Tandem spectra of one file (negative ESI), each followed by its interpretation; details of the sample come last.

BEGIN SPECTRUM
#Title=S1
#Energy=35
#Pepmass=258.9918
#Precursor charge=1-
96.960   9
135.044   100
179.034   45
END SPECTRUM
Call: Ion C9H7O7S-, likely [M-H]- of C9H8O7S; structure open. RT = 394 s.
Peak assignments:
179.034 = C9H7O4- (loss of SO3)
135.044 = C8H7O2-
96.960 = HO4S-
Ranked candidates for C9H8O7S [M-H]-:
caffeic acid 3-sulfate, O=C(O)C=Cc1ccc(O)c(OS(=O)(=O)O)c1, p=0.12
Caffeic acid 4-O-sulfate, O=C(O)C=Cc1ccc(OS(=O)(=O)O)c(O)c1, p=0.11
none of these, p=0.77

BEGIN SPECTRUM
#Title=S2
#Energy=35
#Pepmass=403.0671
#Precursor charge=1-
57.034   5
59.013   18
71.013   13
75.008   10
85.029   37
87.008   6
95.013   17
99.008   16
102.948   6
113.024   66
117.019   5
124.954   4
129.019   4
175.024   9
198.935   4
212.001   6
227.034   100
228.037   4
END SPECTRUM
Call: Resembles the [M-H]- spectrum of Chrysophanol glucuronide (Cc1cc(O)c2c(c1)C(=O)c1cccc(OC3OC(C(=O)O)C(O)C(O)C3O)c1C2=O, m/z 429.0827); the precursor differs by -C2H2. So [M-H]- of C19H16O10. Probably C2H2 fewer; the site is not known. The formula is firmer than the structure. RT = 399 s.
Peak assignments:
227.034 = C13H7O4-
175.024 = C6H7O6-
129.019 = C5H5O4-
117.019 = C4H5O4-
113.024 = C5H5O3-
99.008 = C4H3O3-
95.013 = C5H3O2-
87.008 = C3H3O3-
85.029 = C4H5O2-
75.008 = C2H3O3-
71.013 = C3H3O2-
59.013 = C2H3O2-
57.034 = C3H5O-

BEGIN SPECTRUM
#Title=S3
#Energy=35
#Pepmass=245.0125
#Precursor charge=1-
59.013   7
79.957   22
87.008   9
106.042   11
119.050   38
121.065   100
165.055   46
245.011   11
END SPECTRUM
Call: C9H10O6S, seen as [M-H]-. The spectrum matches 3-(3-Hydroxyphenyl)propionic acid sulfate, O=C(O)CCc1cccc(OS(=O)(=O)O)c1 (MSI level 2). RT = 402 s.
Peak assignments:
245.011 = C9H9O6S- (precursor)
165.055 = C9H9O3- from *Oc1cccc(CCC(=O)O)c1
121.065 = C8H9O-
119.050 = C8H7O-
106.042 = C7H6O-•

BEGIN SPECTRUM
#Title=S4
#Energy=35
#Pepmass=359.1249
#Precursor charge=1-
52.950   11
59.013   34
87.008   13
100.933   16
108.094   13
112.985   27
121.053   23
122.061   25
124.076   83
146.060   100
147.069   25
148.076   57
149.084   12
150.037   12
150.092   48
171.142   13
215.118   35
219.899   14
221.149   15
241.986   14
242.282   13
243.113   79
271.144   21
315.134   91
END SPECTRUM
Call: Ion C18H19N2O6-, likely [M-H]- of C18H20N2O6; structure open. Class: Tetrapyrroles and derivatives. RT = 403 s.
Peak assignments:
315.134 = C17H19N2O4- (loss of CO2)
271.144 = C16H19N2O2- (loss of C2O4)
243.113 = C14H15N2O2-
215.118 = C13H15N2O-
150.092 = C9H12NO-
149.084 = C9H11NO-•
148.076 = C9H10NO-
147.069 = C9H9NO-•
146.060 = C9H8NO-
124.076 = C7H10NO-
122.061 = C7H8NO-
121.053 = C7H7NO-•
87.008 = C3H3O3-
59.013 = C2H3O2-
Ranked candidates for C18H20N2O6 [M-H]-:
CC1=C(CCC(=O)O)C(=Cc2[nH]c(C=O)c(C)c2CCC(=O)O)NC1=O (in silico), p=0.12
none of these, p=0.88

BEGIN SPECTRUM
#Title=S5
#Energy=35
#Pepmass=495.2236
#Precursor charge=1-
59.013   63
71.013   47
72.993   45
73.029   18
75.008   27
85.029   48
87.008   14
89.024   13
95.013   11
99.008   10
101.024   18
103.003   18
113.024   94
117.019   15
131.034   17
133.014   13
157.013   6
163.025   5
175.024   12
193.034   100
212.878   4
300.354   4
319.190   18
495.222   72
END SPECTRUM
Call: Ion C25H35O10-, likely [M-H]- of C25H36O10; structure open. RT = 411 s.
Peak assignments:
495.222 = C25H35O10- (precursor)
319.190 = C19H27O4-
193.034 = C6H9O7-
175.024 = C6H7O6-
163.025 = C5H7O6-
157.013 = C6H5O5-
133.014 = C4H5O5-
131.034 = C5H7O4-
117.019 = C4H5O4-
113.024 = C5H5O3-
103.003 = C3H3O4-
101.024 = C4H5O3-
99.008 = C4H3O3-
95.013 = C5H3O2-
89.024 = C3H5O3-
87.008 = C3H3O3-
85.029 = C4H5O2-
75.008 = C2H3O3-
73.029 = C3H5O2-
72.993 = C2HO3-
71.013 = C3H3O2-
59.013 = C2H3O2-

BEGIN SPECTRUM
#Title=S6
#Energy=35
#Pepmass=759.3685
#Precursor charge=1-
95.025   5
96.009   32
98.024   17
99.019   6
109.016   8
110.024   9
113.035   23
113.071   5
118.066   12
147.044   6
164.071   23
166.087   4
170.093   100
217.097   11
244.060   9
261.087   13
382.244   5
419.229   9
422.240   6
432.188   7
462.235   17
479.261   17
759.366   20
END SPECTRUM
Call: Ion C35H51N8O11-, likely [M-H]- of C35H52N8O11; structure open. Class: Carboxylic acids and derivatives. RT = 413 s.
Peak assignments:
759.366 = C35H51N8O11- (precursor)
419.229 = C22H27N8O-
382.244 = C18H32N5O4-
261.087 = C13H13N2O4-
244.060 = C13H10NO4-
217.097 = C12H13N2O2-
170.093 = C7H12N3O2-
166.087 = C9H12NO2-
164.071 = C9H10NO2-
147.044 = C9H7O2-
118.066 = C8H8N-
113.071 = C5H9N2O-
113.035 = C4H5N2O2-
110.024 = C5H4NO2-
99.019 = C3H3N2O2-
98.024 = C4H4NO2-
96.009 = C4H2NO2-
95.025 = C4H3N2O-

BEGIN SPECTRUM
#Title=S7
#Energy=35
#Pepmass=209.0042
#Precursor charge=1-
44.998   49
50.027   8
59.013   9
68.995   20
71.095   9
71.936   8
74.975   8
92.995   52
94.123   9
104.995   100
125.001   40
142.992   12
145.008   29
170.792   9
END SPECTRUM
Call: Composition C5H3F6O2-; not identified further. RT = 414 s.
Peak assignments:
145.008 = C4H2F5- (loss of CHFO2)
142.992 = C4F5- (loss of CH3FO2)
125.001 = C4HF4- (loss of CH2F2O2)
104.995 = C4F3-
92.995 = C3F3-
68.995 = CF3-
59.013 = C2H3O2-
44.998 = CHO2-

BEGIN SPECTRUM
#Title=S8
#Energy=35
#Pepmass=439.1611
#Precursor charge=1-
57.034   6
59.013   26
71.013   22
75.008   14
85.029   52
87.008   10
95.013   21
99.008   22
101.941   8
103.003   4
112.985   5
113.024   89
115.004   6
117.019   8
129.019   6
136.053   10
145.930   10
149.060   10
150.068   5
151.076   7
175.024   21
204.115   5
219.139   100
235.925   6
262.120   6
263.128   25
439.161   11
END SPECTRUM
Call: Composition C21H27O10-; not identified further. RT = 417 s.
Peak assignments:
439.161 = C21H27O10- (precursor)
263.128 = C15H19O4-
219.139 = C14H19O2-
175.024 = C6H7O6-
151.076 = C9H11O2-
149.060 = C9H9O2-
136.053 = C8H8O2-•
129.019 = C5H5O4-
117.019 = C4H5O4-
115.004 = C4H3O4-
113.024 = C5H5O3-
103.003 = C3H3O4-
99.008 = C4H3O3-
95.013 = C5H3O2-
87.008 = C3H3O3-
85.029 = C4H5O2-
75.008 = C2H3O3-
71.013 = C3H3O2-
59.013 = C2H3O2-
57.034 = C3H5O-

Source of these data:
Sample origin: Homo sapiens
Acquired on: Thermo Orbitrap Fusion Lumos Tribrid
This injection: time: day 28 after CAR T infusion; clinical group: leukemia, short-term responder to CD19 CAR T therapy; method: reversed-phase negative; material: bone marrow serum; treatment: CD19 CAR T cell therapy; outcome: Short term responders
Title: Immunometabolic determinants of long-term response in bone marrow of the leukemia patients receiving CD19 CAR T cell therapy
